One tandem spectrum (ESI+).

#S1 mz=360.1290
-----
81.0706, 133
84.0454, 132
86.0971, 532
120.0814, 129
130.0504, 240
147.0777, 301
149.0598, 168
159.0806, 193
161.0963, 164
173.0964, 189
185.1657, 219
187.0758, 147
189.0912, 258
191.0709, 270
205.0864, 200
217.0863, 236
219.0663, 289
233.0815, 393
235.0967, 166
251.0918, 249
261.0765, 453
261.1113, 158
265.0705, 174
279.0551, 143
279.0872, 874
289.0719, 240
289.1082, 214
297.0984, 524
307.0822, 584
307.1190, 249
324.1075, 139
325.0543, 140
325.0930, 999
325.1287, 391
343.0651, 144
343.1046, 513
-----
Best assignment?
The ion is C15H22NO9+. Elutes at 1.5 min.
Peak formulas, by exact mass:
m/z 81.0706 C6H9+
m/z 149.0598 C9H9O2+
m/z 159.0806 C11H11O+
m/z 161.0963 C11H13O+
m/z 173.0964 C12H13O+
m/z 187.0758 C12H11O2+
m/z 189.0912 C12H13O2+
m/z 191.0709 C11H11O3+
m/z 205.0864 C12H13O3+
m/z 217.0863 C13H13O3+
m/z 219.0663 C12H11O4+
m/z 233.0815 C13H13O4+
m/z 235.0967 C13H15O4+
m/z 251.0918 C13H15O5+
m/z 261.0765 C14H13O5+
m/z 265.0705 C13H13O6+
m/z 279.0872 C14H15O6+
m/z 289.0719 C15H13O6+
m/z 297.0984 C14H17O7+
m/z 307.0822 C15H15O7+
m/z 325.0930 C15H17O8+

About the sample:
Source given for the study: environmental samples
Acquired on: Q Exactive
Preparation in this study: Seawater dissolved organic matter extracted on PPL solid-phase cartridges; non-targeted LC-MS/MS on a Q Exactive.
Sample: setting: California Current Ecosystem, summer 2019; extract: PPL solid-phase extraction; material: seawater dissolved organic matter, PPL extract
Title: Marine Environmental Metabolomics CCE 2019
